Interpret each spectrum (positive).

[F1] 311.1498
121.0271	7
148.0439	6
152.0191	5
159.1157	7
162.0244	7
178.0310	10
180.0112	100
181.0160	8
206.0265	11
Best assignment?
Not annotated. Retention time: 111 s.

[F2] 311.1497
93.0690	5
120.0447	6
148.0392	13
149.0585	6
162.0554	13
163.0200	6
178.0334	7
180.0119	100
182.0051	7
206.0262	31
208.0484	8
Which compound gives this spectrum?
Unassigned. Retention time: 112 s.

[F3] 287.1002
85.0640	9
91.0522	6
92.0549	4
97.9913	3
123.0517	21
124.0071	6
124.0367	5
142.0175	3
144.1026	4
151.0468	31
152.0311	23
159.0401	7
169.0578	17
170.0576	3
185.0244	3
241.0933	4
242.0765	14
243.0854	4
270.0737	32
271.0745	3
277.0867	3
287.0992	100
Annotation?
C13H16N2O4, seen as [M+Na]+; assigned to Phenylacetylglutamine, NC(=O)CCC(NC(=O)Cc1ccccc1)C(=O)O. Class: Carboxylic acids and derivatives. Estimated probability 0.92. Retention time: 115 s.
Fragment ions: 287.0992 = precursor; 270.0737 = C13H13NNaO4+ (NH3 lost); 243.0854 = C12H14NNaO3+•; 170.0576 = C9H9NNaO+; 169.0578 = C5H10N2NaO3+; 159.0401 = C5H7N2O4+; 152.0311 = C5H7NNaO3+; 151.0468 = C5H8N2NaO2+; 144.1026 = C7H14NO2+; 124.0367 = C4H7NNaO2+; 85.0640 = C5H9O+
Possible structures for C13H16N2O4 [M+Na]+ (probability): Phenylacetylglutamine, NC(=O)CCC(NC(=O)Cc1ccccc1)C(=O)O (92%); not listed (8%)

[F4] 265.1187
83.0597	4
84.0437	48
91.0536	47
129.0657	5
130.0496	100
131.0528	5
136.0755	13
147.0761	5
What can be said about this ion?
[M+H]+, C13H16N2O4, C(C(=O)NC(CCC(N)=O)C(=O)O)c1ccccc1, Phenylacetylglutamine [level 2]. Compound class: Carboxylic acids and derivatives. Retention time: 116 s.
Fragment ions: 147.0761 = C5H11N2O3+; 136.0755 = C8H10NO+; 130.0496 = C5H8NO3+; 129.0657 = C5H9N2O2+; 91.0536 = C7H7+ benzyl/tropylium; 84.0437 = C4H6NO+; 83.0597 = C4H7N2+

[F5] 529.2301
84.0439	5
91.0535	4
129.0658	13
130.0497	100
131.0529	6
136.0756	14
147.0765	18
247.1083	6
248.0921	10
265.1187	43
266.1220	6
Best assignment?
The ion is C26H33N4O8+. Class: Carboxylic acids and derivatives. Estimated probability 1.00. Retention time: 118 s.
Fragment ions: 265.1187 = C13H17N2O4+; 248.0921 = C13H14NO4+; 247.1083 = C13H15N2O3+; 147.0765 = C5H11N2O3+; 136.0756 = C8H10NO+; 130.0497 = C5H8NO3+; 129.0658 = C5H9N2O2+; 91.0535 = C7H7+; 84.0439 = C4H6NO+
Possible structures for C13H16N2O4 [2M+H]+ (probability): Phenylacetylglutamine, NC(=O)CCC(NC(=O)Cc1ccccc1)C(=O)O (30%); not listed (70%)

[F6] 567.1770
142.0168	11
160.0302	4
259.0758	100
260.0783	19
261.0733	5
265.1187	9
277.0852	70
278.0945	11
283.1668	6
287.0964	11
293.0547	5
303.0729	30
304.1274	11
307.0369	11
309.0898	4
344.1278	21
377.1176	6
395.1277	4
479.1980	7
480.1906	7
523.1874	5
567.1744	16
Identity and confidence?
No annotation. Retention time: 122 s.

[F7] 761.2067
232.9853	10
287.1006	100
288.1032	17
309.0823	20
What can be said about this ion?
Unknown. Retention time: 122 s.

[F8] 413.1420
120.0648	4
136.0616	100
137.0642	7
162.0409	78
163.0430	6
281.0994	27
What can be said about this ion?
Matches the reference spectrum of N6-Threonylcarbamoyladenosine. Formula C15H20N6O8, ion [M+H]+, structure CC(O)C(NC(=O)Nc1ncnc2c1ncn2C1OC(CO)C(O)C1O)C(=O)O. Retention time: 138 s.
Fragment ions: 281.0994 = C10H13N6O4+; 162.0409 = C6H4N5O+; 136.0616 = C5H6N5+ protonated adenine; 120.0648 = C4H10NO3+

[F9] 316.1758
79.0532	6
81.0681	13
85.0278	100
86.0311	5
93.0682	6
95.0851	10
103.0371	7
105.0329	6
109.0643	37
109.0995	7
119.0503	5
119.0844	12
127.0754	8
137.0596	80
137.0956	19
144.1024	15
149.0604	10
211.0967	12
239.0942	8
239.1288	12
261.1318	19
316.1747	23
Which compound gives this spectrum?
Lipid: CAR 8:2;O2 (C15H25NO6, [M+H]+). Retention time: 138 s.
Fragment ions: 316.1747 = precursor; 261.1318 = C12H21O6+ (C3H5N lost); 211.0967 = C11H15O4+; 149.0604 = C9H9O2+; 144.1024 = C7H14NO2+; 137.0956 = C9H13O+; 137.0596 = C8H9O2+; 127.0754 = C7H11O2+; 119.0844 = C9H11+; 109.0643 = C7H9O+; 105.0329 = C7H5O+; 95.0851 = C7H11+; 85.0278 = C4H5O2+; 79.0532 = C6H7+

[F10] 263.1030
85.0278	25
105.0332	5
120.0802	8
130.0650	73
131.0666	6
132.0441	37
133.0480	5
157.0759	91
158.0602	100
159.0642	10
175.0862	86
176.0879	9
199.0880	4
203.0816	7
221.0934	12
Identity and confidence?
C13H15N2O4+; most likely C13H14N2O4 as [M+H]+. No structure assigned. Estimated probability 0.96. Retention time: 141 s.
Fragment ions: 203.0816 = C11H11N2O2+ (C2H4O2 lost); 175.0862 = C10H11N2O+ (C3H4O3 lost); 158.0602 = C10H8NO+; 157.0759 = C10H9N2+; 132.0441 = C8H6NO+; 130.0650 = C9H8N+; 120.0802 = C8H10N+; 105.0332 = C7H5O+; 85.0278 = C4H5O2+
Possible structures for C13H14N2O4 [M+H]+ (probability): 2-acetamido-3-(2-oxo-1,3-dihydroindol-3-yl)propanoic acid, CC(=O)NC(CC1C(=O)Nc2ccccc21)C(=O)O (30%); CC(=O)N1C(C(=O)O)CC2(O)c3ccccc3NC12 (15%); not listed (55%)

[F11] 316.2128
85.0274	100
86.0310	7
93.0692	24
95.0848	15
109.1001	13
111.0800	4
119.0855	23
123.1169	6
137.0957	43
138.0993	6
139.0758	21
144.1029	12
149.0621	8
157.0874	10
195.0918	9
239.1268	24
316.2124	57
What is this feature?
Fragments are those of a acylcarnitine. Mass fits CAR 9:1;O, C16H29NO5, as [M+H]+. Retention time: 151 s.
Fragment ions: 316.2124 = precursor; 239.1268 = C13H19O4+ (C3H11NO lost); 157.0874 = C11H11N+•; 139.0758 = C8H11O2+; 137.0957 = C9H13O+; 123.1169 = C9H15+; 119.0855 = C9H11+; 111.0800 = C7H11O+; 109.1001 = C8H13+; 95.0848 = C7H11+; 93.0692 = C7H9+; 85.0274 = C4H5O2+

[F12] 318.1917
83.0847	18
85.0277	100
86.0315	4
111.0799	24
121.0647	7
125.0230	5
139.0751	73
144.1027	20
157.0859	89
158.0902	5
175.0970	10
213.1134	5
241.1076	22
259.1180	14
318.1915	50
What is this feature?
Lipid: CAR 8:1;O2 (C15H27NO6, [M+H]+). Retention time: 156 s.
Fragment ions: 318.1915 = precursor; 259.1180 = C12H19O6+ (C3H9N lost); 241.1076 = C12H17O5+ (C3H11NO lost); 175.0970 = C8H15O4+; 157.0859 = C8H13O3+; 139.0751 = C8H11O2+; 125.0230 = C6H5O3+; 121.0647 = C8H9O+; 111.0799 = C7H11O+; 85.0277 = C4H5O2+; 83.0847 = C6H11+

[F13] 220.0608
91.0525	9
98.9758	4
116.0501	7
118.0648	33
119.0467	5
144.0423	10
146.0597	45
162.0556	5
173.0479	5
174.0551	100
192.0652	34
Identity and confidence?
C11H10NO4+; most likely C11H9NO4 as [M+H]+. No structure assigned. Estimated probability 0.99. Retention time: 158 s.
Fragment ions: 192.0652 = C10H10NO3+ (CO lost); 174.0551 = C10H8NO2+ (CH2O2 lost); 162.0556 = C9H8NO2+ (C2H2O2 lost); 146.0597 = C9H8NO+ (C2H2O3 lost); 118.0648 = C8H8N+; 116.0501 = C8H6N+
Possible structures for C11H9NO4 [M+H]+ (probability): 4-hydroxy-8-methoxyquinoline-2-carboxylic acid, COc1cccc2c(O)cc(C(=O)O)nc12 (40%); 2-(8-hydroxy-4-oxo-1H-quinolin-2-yl)acetic acid, O=C(O)Cc1cc(=O)c2cccc(O)c2[nH]1 (4%); not listed (56%)

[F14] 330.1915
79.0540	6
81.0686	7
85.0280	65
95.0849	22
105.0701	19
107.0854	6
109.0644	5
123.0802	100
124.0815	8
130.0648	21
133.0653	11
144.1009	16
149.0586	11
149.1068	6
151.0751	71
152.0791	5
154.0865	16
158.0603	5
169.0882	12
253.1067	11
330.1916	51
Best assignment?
Lipid: CAR 9:2;O2 (C16H27NO6, [M+H]+). Retention time: 164 s.
Fragment ions: 330.1916 = precursor; 253.1067 = C13H17O5+ (C3H11NO lost); 169.0882 = C12H11N+•; 158.0603 = C10H8NO+; 154.0865 = C8H12NO2+; 151.0751 = C9H11O2+; 149.0586 = C9H9O2+; 144.1009 = C7H14NO2+; 133.0653 = C9H9O+; 130.0648 = C9H8N+; 123.0802 = C8H11O+; 109.0644 = C7H9O+; 107.0854 = C8H11+; 105.0701 = C8H9+; 95.0849 = C7H11+; 85.0280 = C4H5O2+; 79.0540 = C6H7+

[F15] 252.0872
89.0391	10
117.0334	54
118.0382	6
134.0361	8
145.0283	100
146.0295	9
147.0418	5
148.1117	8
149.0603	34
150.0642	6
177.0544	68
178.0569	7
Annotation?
The ion is C12H14NO5+. Estimated probability 0.99. Retention time: 165 s.
Fragment ions: 177.0544 = C10H9O3+ (C2H5NO2 lost); 149.0603 = C9H9O2+; 145.0283 = C9H5O2+; 117.0334 = C8H5O+; 89.0391 = C7H5+

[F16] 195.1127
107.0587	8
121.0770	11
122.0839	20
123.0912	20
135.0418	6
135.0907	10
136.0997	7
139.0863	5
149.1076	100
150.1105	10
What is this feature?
C10H15N2O2+; most likely C10H14N2O2 as [M+H]+. No structure assigned. Estimated probability 0.95. Retention time: 169 s.
Fragment ions: 149.1076 = C9H13N2+ (CH2O2 lost); 139.0863 = C7H11N2O+ (C3H4O lost); 135.0907 = C8H11N2+ (C2H4O2 lost); 123.0912 = C7H11N2+ (C3H4O2 lost); 122.0839 = C7H10N2+•
Possible structures for C10H14N2O2 [M+H]+ (probability): 4-(5,6-dimethylpyrazin-2-yl)butanoic acid, Cc1ncc(CCCC(=O)O)nc1C (10%); Cc1cnc(C)c(CCCC(=O)O)n1 (in silico) (7%); Cc1cnc(CCCC(=O)O)c(C)n1 (in silico) (4%); not listed (79%)

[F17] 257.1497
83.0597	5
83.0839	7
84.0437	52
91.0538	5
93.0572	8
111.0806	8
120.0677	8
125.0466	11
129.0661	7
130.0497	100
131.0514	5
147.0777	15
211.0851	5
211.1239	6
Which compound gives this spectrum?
C12H21N2O4+; most likely C12H20N2O4 as [M+H]+. No structure assigned. Estimated probability 0.93. Retention time: 182 s.
Fragment ions: 130.0497 = C5H8NO3+; 129.0661 = C5H9N2O2+; 125.0466 = C6H7NO2+•; 111.0806 = C7H11O+; 91.0538 = C7H7+; 84.0437 = C4H6NO+; 83.0597 = C4H7N2+
Possible structures for C12H20N2O4 [M+H]+ (probability): N(2)-[(2E)-3-methylhex-2-enoyl]-glutamine, CCCC(C)=CC(=O)NC(CCC(N)=O)C(=O)O (15%); 5-amino-2-(hept-2-enoylamino)-5-oxopentanoic acid, CCCCC=CC(=O)NC(CCC(N)=O)C(=O)O (in silico) (14%); not listed (71%)

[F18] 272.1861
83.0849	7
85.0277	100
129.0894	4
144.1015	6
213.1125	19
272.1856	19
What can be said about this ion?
CAR 7:1, C14H25NO4, [M+H]+; acylcarnitine by its class-specific fragments. Double-bond position and branching are not determined. Retention time: 183 s.
Fragment ions: 272.1856 = precursor; 213.1125 = C11H17O4+ (C3H9N lost); 144.1015 = C7H14NO2+; 85.0277 = C4H5O2+; 83.0849 = C6H11+

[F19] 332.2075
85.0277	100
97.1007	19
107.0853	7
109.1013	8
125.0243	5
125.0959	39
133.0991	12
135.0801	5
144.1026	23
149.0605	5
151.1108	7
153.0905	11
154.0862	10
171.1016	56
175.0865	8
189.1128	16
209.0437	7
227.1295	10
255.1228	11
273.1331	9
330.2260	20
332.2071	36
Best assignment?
CAR 9:1;O2, C16H29NO6, [M+H]+; acylcarnitine by its class-specific fragments. The places of the oxygens and of any double bond are not determined. Retention time: 185 s.
Fragment ions: 332.2071 = precursor; 273.1331 = C13H21O6+ (C3H9N lost); 255.1228 = C13H19O5+ (C3H11NO lost); 189.1128 = C9H17O4+; 171.1016 = C9H15O3+; 154.0862 = C8H12NO2+; 153.0905 = C9H13O2+; 151.1108 = C10H15O+; 144.1026 = C7H14NO2+; 135.0801 = C9H11O+; 125.0959 = C8H13O+; 109.1013 = C8H13+; 107.0853 = C8H11+; 97.1007 = C7H13+; 85.0277 = C4H5O2+

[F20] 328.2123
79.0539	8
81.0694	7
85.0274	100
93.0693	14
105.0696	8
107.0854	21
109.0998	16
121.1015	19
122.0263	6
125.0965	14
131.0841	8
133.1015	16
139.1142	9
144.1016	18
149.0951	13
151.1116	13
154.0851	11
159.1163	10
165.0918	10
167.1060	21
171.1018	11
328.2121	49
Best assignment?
Fragments are those of a acylcarnitine. Mass fits CAR 10:2;O, C17H29NO5, as [M+H]+. Only the carbons, unsaturation and extra oxygens of the chain are known. Retention time: 186 s.
Fragment ions: 328.2121 = precursor; 171.1018 = C9H15O3+; 167.1060 = C10H15O2+; 159.1163 = C12H15+; 154.0851 = C8H12NO2+; 151.1116 = C10H15O+; 149.0951 = C10H13O+; 144.1016 = C7H14NO2+; 133.1015 = C10H13+; 125.0965 = C8H13O+; 121.1015 = C9H13+; 107.0854 = C8H11+; 105.0696 = C8H9+; 93.0693 = C7H9+; 85.0274 = C4H5O2+; 81.0694 = C6H9+; 79.0539 = C6H7+

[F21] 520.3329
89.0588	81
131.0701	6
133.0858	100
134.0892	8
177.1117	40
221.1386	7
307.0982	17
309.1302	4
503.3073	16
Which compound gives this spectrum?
C22H46O12, seen as [M+NH4]+; assigned to undecaethylene glycol, OCCOCCOCCOCCOCCOCCOCCOCCOCCOCCOCCO. Class: Organooxygen compounds. Estimated probability 0.93. Retention time: 193 s.
Fragment ions: 503.3073 = C22H47O12+ (NH3 lost); 221.1386 = C10H21O5+; 177.1117 = C8H17O4+; 133.0858 = C6H13O3+; 131.0701 = C6H11O3+; 89.0588 = C4H9O2+
Possible structures for C22H46O12 [M+NH4]+ (probability): undecaethylene glycol, OCCOCCOCCOCCOCCOCCOCCOCCOCCOCCOCCO (93%); not listed (7%)

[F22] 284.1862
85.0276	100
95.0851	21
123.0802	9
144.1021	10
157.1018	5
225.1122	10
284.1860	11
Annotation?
Level 3: CAR 8:2 | C15H25NO4 | [M+H]+. Retention time: 195 s.
Fragment ions: 284.1860 = precursor; 225.1122 = C12H17O4+ (C3H9N lost); 157.1018 = C12H13+; 144.1021 = C7H14NO2+; 123.0802 = C8H11O+; 95.0851 = C7H11+; 85.0276 = C4H5O2+

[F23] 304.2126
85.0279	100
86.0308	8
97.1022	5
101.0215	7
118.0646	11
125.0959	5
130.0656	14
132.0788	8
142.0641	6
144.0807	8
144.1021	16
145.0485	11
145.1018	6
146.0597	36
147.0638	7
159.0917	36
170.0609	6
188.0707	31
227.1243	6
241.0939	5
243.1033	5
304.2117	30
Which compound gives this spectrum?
[M+H]+ of CAR 8:0;O, C15H29NO5 (rule-based lipid annotation). Retention time: 195 s.
Fragment ions: 304.2117 = precursor; 146.0597 = C9H8NO+; 145.1018 = C11H13+; 145.0485 = C6H9O4+; 144.1021 = C7H14NO2+; 144.0807 = C10H10N+; 142.0641 = C10H8N+; 130.0656 = C9H8N+; 125.0959 = C8H13O+; 118.0646 = C8H8N+; 85.0279 = C4H5O2+

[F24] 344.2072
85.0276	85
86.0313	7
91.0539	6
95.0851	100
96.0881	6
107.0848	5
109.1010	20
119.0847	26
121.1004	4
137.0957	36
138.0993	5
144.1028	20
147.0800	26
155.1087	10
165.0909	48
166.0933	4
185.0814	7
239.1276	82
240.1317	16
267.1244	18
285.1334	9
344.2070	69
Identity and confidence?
acylcarnitine; CAR 10:2;O2; C17H29NO6; [M+H]+. Retention time: 196 s.
Fragment ions: 344.2070 = precursor; 285.1334 = C14H21O6+ (C3H9N lost); 239.1276 = C13H19O4+; 185.0814 = C9H13O4+; 165.0909 = C10H13O2+; 147.0800 = C10H11O+; 137.0957 = C9H13O+; 121.1004 = C9H13+; 119.0847 = C9H11+; 109.1010 = C8H13+; 107.0848 = C8H11+; 95.0851 = C7H11+; 91.0539 = C7H7+; 85.0276 = C4H5O2+

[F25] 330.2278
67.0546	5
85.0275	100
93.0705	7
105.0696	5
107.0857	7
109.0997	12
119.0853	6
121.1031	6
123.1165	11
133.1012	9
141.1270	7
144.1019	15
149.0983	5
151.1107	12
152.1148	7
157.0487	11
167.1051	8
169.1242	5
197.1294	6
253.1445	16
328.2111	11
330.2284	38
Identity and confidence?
acylcarnitine; CAR 10:1;O; C17H31NO5; [M+H]+. Only the carbons, unsaturation and extra oxygens of the chain are known. Retention time: 199 s.
Fragment ions: 330.2284 = precursor; 157.0487 = C7H9O4+; 151.1107 = C10H15O+; 144.1019 = C7H14NO2+; 141.1270 = C9H17O+; 133.1012 = C10H13+; 123.1165 = C9H15+; 119.0853 = C9H11+; 107.0857 = C8H11+; 105.0696 = C8H9+; 93.0705 = C7H9+; 85.0275 = C4H5O2+; 67.0546 = C5H7+

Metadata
Organism or sample type: Homo sapiens
Acquired on: maXis
Study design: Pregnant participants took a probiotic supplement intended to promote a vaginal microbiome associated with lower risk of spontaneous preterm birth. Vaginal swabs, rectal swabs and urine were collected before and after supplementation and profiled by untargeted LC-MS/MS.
Sample: method: C18 RP-UHPLC, positive, Bruker maXis Impact; clinical group: pregnant; material: urine; treatment: before probiotic supplement
Title: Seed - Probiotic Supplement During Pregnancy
